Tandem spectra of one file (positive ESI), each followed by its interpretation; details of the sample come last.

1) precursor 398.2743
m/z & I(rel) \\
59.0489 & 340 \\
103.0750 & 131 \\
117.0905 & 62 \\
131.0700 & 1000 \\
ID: Ion C18H40NO8+, likely [M+NH4]+ of C18H36O8; structure open. It comes off at 10.3 min.
Candidates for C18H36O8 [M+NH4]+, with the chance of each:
- CC(O)COC(C)COC(C)COC(C)COC(C)COC(C)C(=O)O (in silico) 0.20
- CC(O)COC(C)COC(C)COC(C)C(=O)OC(C)COC(C)CO 0.03
- something else 0.77
Annotated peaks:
- 59.0489 = C3H7O+
- 103.0750 = C5H11O2+
- 117.0905 = C6H13O2+
- 131.0700 = C6H11O3+

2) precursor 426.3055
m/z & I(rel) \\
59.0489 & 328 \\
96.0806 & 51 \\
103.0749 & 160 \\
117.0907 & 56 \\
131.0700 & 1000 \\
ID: Tentative composition C20H44NO8+. It comes off at 10.3 min.
Annotated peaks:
- 59.0489 = C3H7O+
- 103.0749 = C5H11O2+
- 117.0907 = C6H13O2+
- 131.0700 = C6H11O3+

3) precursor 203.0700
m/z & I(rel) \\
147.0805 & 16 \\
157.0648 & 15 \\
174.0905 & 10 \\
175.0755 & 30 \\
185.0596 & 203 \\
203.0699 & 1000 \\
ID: Ion C12H11O3+, likely [M+H]+ of C12H10O3; structure open. It comes off at 10.3 min.
Annotated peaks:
- 147.0805 = C10H11O+
- 157.0648 = C11H9O+
- 175.0755 = C11H11O2+
- 185.0596 = C12H9O2+
- 203.0699 = C12H11O3+ precursor

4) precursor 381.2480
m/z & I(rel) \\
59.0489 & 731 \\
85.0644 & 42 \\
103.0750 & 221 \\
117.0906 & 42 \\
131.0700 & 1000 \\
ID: Ion C18H37O8+, likely [M+H]+ of C18H36O8; structure open. It comes off at 10.3 min.
Candidates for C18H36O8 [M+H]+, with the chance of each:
- CC(O)COC(C)COC(C)COC(C)COC(C)COC(C)C(=O)O (in silico) 0.18
- CC(O)COC(C)COC(C)COC(C)C(=O)OC(C)COC(C)CO 0.05
- CC(O)COC(C)COC(C)COC(C)COC(C)COCCC(=O)O 0.03
- something else 0.74
Annotated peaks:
- 59.0489 = C3H7O+
- 85.0644 = C5H9O+
- 103.0750 = C5H11O2+
- 117.0906 = C6H13O2+
- 131.0700 = C6H11O3+

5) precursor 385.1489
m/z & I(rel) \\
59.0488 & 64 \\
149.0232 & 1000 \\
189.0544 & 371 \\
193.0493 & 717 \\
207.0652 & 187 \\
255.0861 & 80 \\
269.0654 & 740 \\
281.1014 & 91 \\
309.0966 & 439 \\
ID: Ion C18H25O9+, likely [M+H]+ of C18H24O9; structure open. It comes off at 10.4 min.
Annotated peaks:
- 59.0488 = C3H7O+
- 149.0232 = C8H5O3+
- 189.0544 = C11H9O3+
- 193.0493 = C10H9O4+
- 207.0652 = C11H11O4+
- 255.0861 = C12H15O6+
- 269.0654 = C12H13O7+
- 281.1014 = C14H17O6+
- 309.0966 = C15H17O7+

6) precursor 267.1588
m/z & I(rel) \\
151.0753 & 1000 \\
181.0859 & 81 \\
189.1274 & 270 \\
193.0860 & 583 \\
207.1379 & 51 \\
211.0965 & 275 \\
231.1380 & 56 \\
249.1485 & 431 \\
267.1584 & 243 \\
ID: The ion is C15H23O4+. It comes off at 10.4 min.
Annotated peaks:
- 151.0753 = C9H11O2+
- 181.0859 = C10H13O3+
- 189.1274 = C13H17O+
- 193.0860 = C11H13O3+
- 207.1379 = C13H19O2+
- 211.0965 = C11H15O4+
- 231.1380 = C15H19O2+
- 249.1485 = C15H21O3+
- 267.1584 = C15H23O4+ precursor

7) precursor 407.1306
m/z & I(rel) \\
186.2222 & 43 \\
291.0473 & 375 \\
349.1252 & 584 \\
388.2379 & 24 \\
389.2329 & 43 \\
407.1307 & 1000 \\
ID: Ion C18H24NaO9+, likely [M+Na]+ of C18H24O9; structure open. It comes off at 10.5 min.
Annotated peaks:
- 291.0473 = C12H12NaO7+
- 349.1252 = C16H22NaO7+
- 407.1307 = C18H24NaO9+ precursor

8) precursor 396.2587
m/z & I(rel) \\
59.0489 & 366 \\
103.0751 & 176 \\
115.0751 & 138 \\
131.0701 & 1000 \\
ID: Ion C18H38NO8+, likely [M+NH4]+ of C18H34O8; structure open. It comes off at 10.5 min.
Annotated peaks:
- 59.0489 = C3H7O+
- 103.0751 = C5H11O2+
- 115.0751 = C6H11O2+
- 131.0701 = C6H11O3+

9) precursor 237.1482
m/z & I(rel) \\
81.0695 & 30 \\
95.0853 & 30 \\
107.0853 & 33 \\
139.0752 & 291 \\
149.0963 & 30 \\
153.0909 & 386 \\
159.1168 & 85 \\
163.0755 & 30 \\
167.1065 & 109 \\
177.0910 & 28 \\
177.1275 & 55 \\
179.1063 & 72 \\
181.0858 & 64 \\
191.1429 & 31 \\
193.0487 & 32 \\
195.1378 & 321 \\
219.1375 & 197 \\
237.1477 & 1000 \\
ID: The ion is C14H21O3+. It comes off at 10.5 min.
Annotated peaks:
- 81.0695 = C6H9+
- 95.0853 = C7H11+
- 107.0853 = C8H11+
- 139.0752 = C8H11O2+
- 149.0963 = C10H13O+
- 153.0909 = C9H13O2+
- 159.1168 = C12H15+
- 163.0755 = C10H11O2+
- 167.1065 = C10H15O2+
- 177.0910 = C11H13O2+
- 177.1275 = C12H17O+
- 179.1063 = C11H15O2+
- 181.0858 = C10H13O3+
- 191.1429 = C13H19O+
- 195.1378 = C12H19O2+
- 219.1375 = C14H19O2+
- 237.1477 = C14H21O3+ precursor

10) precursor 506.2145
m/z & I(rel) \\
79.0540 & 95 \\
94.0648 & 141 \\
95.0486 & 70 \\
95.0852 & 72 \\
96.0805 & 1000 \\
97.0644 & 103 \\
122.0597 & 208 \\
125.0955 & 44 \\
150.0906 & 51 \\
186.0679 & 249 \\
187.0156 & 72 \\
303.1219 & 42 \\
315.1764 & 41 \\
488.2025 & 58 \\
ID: Formula only (level 4): ion C22H37NO10P+; adduct uncertain. It comes off at 10.7 min.
Annotated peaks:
- 79.0540 = C6H7+
- 94.0648 = C6H8N+
- 95.0486 = C6H7O+
- 95.0852 = C7H11+
- 96.0805 = C6H10N+
- 97.0644 = C6H9O+
- 122.0597 = C7H8NO+
- 125.0955 = C8H13O+
- 150.0906 = C9H12NO+
- 187.0156 = C7H8O4P+
- 488.2025 = C22H35NO9P+

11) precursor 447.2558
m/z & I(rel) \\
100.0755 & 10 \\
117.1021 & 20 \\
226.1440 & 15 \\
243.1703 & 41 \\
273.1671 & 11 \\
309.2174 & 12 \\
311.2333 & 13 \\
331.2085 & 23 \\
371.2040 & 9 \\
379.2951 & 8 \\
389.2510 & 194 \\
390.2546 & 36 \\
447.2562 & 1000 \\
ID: Ion C20H40NaO9+, likely [M+Na]+ of C20H40O9; structure open. It comes off at 10.8 min.
Candidates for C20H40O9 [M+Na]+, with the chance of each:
- CC(O)COC(C)COC(C)COC(C)COC(C)COC(C)COCC(=O)O (in silico) 0.05
- CC(CO)OCC(C)OCC(C)OCC(C)OCC(C)OCC(C)OCC(=O)O (in silico) 0.05
- O=C(O)COCCCOCCCOCCCOCCCOCCCOCCCO (in silico) 0.03
- something else 0.87
Annotated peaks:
- 273.1671 = C12H26NaO5+
- 331.2085 = C15H32NaO6+
- 371.2040 = C17H32NaO7+
- 389.2510 = C18H38NaO7+
- 447.2562 = C20H40NaO9+ precursor

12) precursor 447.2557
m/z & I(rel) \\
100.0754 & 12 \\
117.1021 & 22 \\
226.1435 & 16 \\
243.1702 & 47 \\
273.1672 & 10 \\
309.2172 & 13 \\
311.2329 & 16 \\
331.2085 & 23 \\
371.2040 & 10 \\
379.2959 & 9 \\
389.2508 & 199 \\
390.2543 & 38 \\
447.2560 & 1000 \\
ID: Ion C20H40NaO9+, likely [M+Na]+ of C20H40O9; structure open. It comes off at 10.8 min.
Candidates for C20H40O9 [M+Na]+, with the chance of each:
- CC(O)COC(C)COC(C)COC(C)COC(C)COC(C)COCC(=O)O (in silico) 0.05
- CC(CO)OCC(C)OCC(C)OCC(C)OCC(C)OCC(C)OCC(=O)O (in silico) 0.05
- O=C(O)COCCCOCCCOCCCOCCCOCCCOCCCO (in silico) 0.03
- something else 0.87
Annotated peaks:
- 273.1672 = C12H26NaO5+
- 331.2085 = C15H32NaO6+
- 371.2040 = C17H32NaO7+
- 389.2508 = C18H38NaO7+
- 447.2560 = C20H40NaO9+ precursor

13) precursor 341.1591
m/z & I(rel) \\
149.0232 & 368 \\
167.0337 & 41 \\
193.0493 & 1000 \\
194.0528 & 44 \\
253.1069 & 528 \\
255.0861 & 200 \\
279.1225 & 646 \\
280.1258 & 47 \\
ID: Ion C17H25O7+, likely [M+H]+ of C17H24O7; structure open. It comes off at 10.8 min.
Annotated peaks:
- 149.0232 = C8H5O3+
- 167.0337 = C8H7O4+
- 193.0493 = C10H9O4+
- 253.1069 = C13H17O5+
- 255.0861 = C12H15O6+
- 279.1225 = C15H19O5+

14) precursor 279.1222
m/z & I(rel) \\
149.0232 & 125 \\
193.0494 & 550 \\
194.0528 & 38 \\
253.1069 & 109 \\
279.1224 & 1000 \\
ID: The ion is C15H19O5+. It comes off at 10.9 min.
Annotated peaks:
- 149.0232 = C8H5O3+
- 193.0494 = C10H9O4+
- 253.1069 = C13H17O5+
- 279.1224 = C15H19O5+ precursor

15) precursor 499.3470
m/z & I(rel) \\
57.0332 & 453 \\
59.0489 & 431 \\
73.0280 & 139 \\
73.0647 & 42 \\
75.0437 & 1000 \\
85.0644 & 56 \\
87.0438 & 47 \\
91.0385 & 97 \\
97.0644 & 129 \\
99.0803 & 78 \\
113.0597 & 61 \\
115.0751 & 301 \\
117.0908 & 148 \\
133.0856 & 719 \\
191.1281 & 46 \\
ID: Ion C24H51O10+, likely [M+H]+ of C24H50O10; structure open. It comes off at 10.9 min.
Annotated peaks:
- 57.0332 = C3H5O+
- 59.0489 = C3H7O+
- 73.0280 = C3H5O2+
- 73.0647 = C4H9O+
- 75.0437 = C3H7O2+
- 85.0644 = C5H9O+
- 87.0438 = C4H7O2+
- 91.0385 = C3H7O3+
- 97.0644 = C6H9O+
- 99.0803 = C6H11O+
- 113.0597 = C6H9O2+
- 115.0751 = C6H11O2+
- 117.0908 = C6H13O2+
- 133.0856 = C6H13O3+
- 191.1281 = C9H19O4+

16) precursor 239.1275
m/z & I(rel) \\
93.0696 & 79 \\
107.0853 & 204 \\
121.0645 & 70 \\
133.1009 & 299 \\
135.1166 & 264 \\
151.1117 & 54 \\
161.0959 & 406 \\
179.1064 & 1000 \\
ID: Ion C13H19O4+, likely [M+H]+ of C13H18O4; structure open. It comes off at 11.0 min.
Candidates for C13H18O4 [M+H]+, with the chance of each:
- CC(=O)OC1CC(C)(C)C2=CC(=O)OC2(C)C1 (in silico) 0.17
- CC(=O)OC1CCC2(C)OC(=O)C=C2C1(C)C 0.08
- something else 0.75
Annotated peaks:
- 93.0696 = C7H9+
- 107.0853 = C8H11+
- 121.0645 = C8H9O+
- 133.1009 = C10H13+
- 135.1166 = C10H15+
- 151.1117 = C10H15O+
- 161.0959 = C11H13O+
- 179.1064 = C11H15O2+

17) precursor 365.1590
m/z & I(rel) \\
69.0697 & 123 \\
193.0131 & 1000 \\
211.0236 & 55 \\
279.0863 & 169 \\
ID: Tentative composition C19H25O7+. It comes off at 11.0 min.
Annotated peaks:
- 69.0697 = C5H9+
- 193.0131 = C9H5O5+
- 211.0236 = C9H7O6+
- 279.0863 = C14H15O6+

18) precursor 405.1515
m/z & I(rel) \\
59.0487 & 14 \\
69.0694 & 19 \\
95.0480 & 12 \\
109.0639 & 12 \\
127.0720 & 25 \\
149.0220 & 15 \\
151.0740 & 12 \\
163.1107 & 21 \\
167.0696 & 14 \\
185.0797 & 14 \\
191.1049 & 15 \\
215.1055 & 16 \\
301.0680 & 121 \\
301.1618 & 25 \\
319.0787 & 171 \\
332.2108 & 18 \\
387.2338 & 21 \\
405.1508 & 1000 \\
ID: Ion C19H26NaO8+, likely [M+Na]+ of C19H26O8; structure open. It comes off at 11.0 min.
Annotated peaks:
- 59.0487 = C3H7O+
- 69.0694 = C5H9+
- 95.0480 = C6H7O+
- 109.0639 = C7H9O+
- 127.0720 = C5H12NaO2+
- 163.1107 = C11H15O+
- 167.0696 = C9H11O3+
- 185.0797 = C9H13O4+
- 215.1055 = C14H15O2+
- 301.0680 = C14H14NaO6+
- 319.0787 = C14H16NaO7+
- 405.1508 = C19H26NaO8+ precursor

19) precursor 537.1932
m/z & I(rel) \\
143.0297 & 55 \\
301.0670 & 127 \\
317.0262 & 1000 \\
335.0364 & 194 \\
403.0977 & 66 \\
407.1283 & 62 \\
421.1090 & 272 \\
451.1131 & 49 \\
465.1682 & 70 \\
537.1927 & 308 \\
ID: No confident match or formula. It comes off at 11.1 min.

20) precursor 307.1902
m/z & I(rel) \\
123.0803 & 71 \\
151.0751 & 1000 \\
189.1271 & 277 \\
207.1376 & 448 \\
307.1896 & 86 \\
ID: The ion is C18H27O4+. It comes off at 11.1 min.
Annotated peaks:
- 123.0803 = C8H11O+
- 151.0751 = C9H11O2+
- 189.1271 = C13H17O+
- 207.1376 = C13H19O2+
- 307.1896 = C18H27O4+ precursor

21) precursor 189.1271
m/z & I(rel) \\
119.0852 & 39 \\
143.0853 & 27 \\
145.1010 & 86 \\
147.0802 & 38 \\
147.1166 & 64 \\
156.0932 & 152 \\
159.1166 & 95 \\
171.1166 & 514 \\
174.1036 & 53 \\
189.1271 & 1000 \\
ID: The ion is C13H17O+. It comes off at 11.1 min.
Annotated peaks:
- 119.0852 = C9H11+
- 143.0853 = C11H11+
- 145.1010 = C11H13+
- 147.0802 = C10H11O+
- 147.1166 = C11H15+
- 156.0932 = C12H12+•
- 159.1166 = C12H15+
- 171.1166 = C13H15+
- 174.1036 = C12H14O+•
- 189.1271 = C13H17O+ precursor

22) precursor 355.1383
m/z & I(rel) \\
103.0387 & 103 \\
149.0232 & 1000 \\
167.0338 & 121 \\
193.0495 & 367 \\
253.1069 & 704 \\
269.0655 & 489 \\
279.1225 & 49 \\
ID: Ion C17H23O8+, likely [M+H]+ of C17H22O8; structure open. It comes off at 11.2 min.
Annotated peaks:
- 103.0387 = C4H7O3+
- 149.0232 = C8H5O3+
- 167.0338 = C8H7O4+
- 193.0495 = C10H9O4+
- 253.1069 = C13H17O5+
- 269.0655 = C12H13O7+
- 279.1225 = C15H19O5+

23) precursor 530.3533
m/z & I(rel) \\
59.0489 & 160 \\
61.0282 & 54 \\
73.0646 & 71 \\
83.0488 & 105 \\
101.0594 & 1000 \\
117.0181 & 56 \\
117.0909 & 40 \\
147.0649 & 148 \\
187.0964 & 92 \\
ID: Ion C24H52NO11+, likely [M+NH4]+ of C24H48O11; structure open. It comes off at 11.2 min.
Annotated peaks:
- 59.0489 = C3H7O+
- 61.0282 = C2H5O2+
- 73.0646 = C4H9O+
- 83.0488 = C5H7O+
- 101.0594 = C5H9O2+
- 117.0181 = C4H5O4+
- 117.0909 = C6H13O2+
- 147.0649 = C6H11O4+
- 187.0964 = C9H15O4+

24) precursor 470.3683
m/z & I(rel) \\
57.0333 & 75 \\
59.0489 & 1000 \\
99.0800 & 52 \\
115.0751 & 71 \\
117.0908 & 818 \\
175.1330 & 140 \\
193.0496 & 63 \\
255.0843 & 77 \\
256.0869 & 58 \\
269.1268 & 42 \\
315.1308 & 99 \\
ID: Ion C23H52NO8+, likely [M+NH4]+ of C23H48O8; structure open. Likely class: Organooxygen compounds. It comes off at 11.3 min.
Candidates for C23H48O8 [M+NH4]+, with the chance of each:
- CCOCC(C)OCC(C)OCC(C)OCC(C)OCC(C)OCC(C)OCC(C)O 0.19
- CCOC(C)COC(C)COC(C)COC(C)COC(C)COC(C)COC(C)CO 0.18
- something else 0.63
Annotated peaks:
- 57.0333 = C3H5O+
- 59.0489 = C3H7O+
- 99.0800 = C6H11O+
- 115.0751 = C6H11O2+
- 117.0908 = C6H13O2+
- 175.1330 = C9H19O3+

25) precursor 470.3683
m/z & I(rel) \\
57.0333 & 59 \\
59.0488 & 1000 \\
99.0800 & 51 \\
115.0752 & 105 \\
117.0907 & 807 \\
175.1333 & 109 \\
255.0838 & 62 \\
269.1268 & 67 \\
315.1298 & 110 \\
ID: Ion C23H52NO8+, likely [M+NH4]+ of C23H48O8; structure open. It comes off at 11.3 min.
Candidates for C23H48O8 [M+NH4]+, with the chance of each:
- CCOCC(C)OCC(C)OCC(C)OCC(C)OCC(C)OCC(C)OCC(C)O 0.19
- CCOC(C)COC(C)COC(C)COC(C)COC(C)COC(C)COC(C)CO 0.18
- something else 0.63
Annotated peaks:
- 57.0333 = C3H5O+
- 59.0488 = C3H7O+
- 99.0800 = C6H11O+
- 115.0752 = C6H11O2+
- 117.0907 = C6H13O2+
- 175.1333 = C9H19O3+

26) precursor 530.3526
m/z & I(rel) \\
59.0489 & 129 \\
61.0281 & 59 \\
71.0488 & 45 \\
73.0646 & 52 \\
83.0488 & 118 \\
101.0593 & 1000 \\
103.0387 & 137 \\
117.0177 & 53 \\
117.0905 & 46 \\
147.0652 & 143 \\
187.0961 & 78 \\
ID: Ion C24H52NO11+, likely [M+NH4]+ of C24H48O11; structure open. It comes off at 11.4 min.
Annotated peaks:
- 59.0489 = C3H7O+
- 61.0281 = C2H5O2+
- 71.0488 = C4H7O+
- 73.0646 = C4H9O+
- 83.0488 = C5H7O+
- 101.0593 = C5H9O2+
- 103.0387 = C4H7O3+
- 117.0177 = C4H5O4+
- 117.0905 = C6H13O2+
- 147.0652 = C6H11O4+
- 187.0961 = C9H15O4+

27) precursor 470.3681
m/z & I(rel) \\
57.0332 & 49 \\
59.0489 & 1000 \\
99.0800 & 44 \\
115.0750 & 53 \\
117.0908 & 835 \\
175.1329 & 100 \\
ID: Ion C23H52NO8+, likely [M+NH4]+ of C23H48O8; structure open. It comes off at 11.4 min.
Candidates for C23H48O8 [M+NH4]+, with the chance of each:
- CCOCC(C)OCC(C)OCC(C)OCC(C)OCC(C)OCC(C)OCC(C)O 0.19
- CCOC(C)COC(C)COC(C)COC(C)COC(C)COC(C)COC(C)CO 0.18
- something else 0.63
Annotated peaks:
- 57.0332 = C3H5O+
- 59.0489 = C3H7O+
- 99.0800 = C6H11O+
- 115.0750 = C6H11O2+
- 117.0908 = C6H13O2+
- 175.1329 = C9H19O3+

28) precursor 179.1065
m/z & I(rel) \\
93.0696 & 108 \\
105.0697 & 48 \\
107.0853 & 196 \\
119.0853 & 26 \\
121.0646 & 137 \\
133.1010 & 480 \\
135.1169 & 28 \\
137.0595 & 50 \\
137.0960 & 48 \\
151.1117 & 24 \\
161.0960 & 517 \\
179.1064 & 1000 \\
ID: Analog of Loliolide (CC1(C)CC(O)CC2(C)OC(=O)C=C12); mass difference -18.0106, -H2O. That gives C11H15O2+. Suggests water lost: an anhydro form, or an in-source dehydration ion of the same compound. Treat the relationship as a lead only. It comes off at 11.5 min.
Annotated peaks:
- 93.0696 = C7H9+
- 105.0697 = C8H9+
- 107.0853 = C8H11+
- 119.0853 = C9H11+
- 121.0646 = C8H9O+
- 133.1010 = C10H13+
- 135.1169 = C10H15+
- 137.0595 = C8H9O2+
- 137.0960 = C9H13O+
- 151.1117 = C10H15O+
- 161.0960 = C11H13O+
- 179.1064 = C11H15O2+ precursor

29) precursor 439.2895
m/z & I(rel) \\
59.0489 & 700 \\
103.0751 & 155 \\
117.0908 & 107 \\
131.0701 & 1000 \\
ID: Ion C21H43O9+, likely [M+H]+ of C21H42O9; structure open. Likely class: Organooxygen compounds. It comes off at 11.5 min.
Candidates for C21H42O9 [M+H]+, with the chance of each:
- CC(O)COC(C)COC(C)COC(C)COC(C)COC(C)COC(C)C(=O)O (in silico) 0.17
- CC(O)COC(C)COC(C)COC(C)COC(C)COC(C)COCCC(=O)O 0.08
- something else 0.75
Annotated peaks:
- 59.0489 = C3H7O+
- 103.0751 = C5H11O2+
- 117.0908 = C6H13O2+
- 131.0701 = C6H11O3+

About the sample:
Source given for the study: environmental samples
Mass spectrometer: Q Exactive
Preparation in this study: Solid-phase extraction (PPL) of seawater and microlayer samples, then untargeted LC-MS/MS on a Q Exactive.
Extract: solid-phase extraction (PPL)
Setting: seaspray mesocosm
Material: filter
Data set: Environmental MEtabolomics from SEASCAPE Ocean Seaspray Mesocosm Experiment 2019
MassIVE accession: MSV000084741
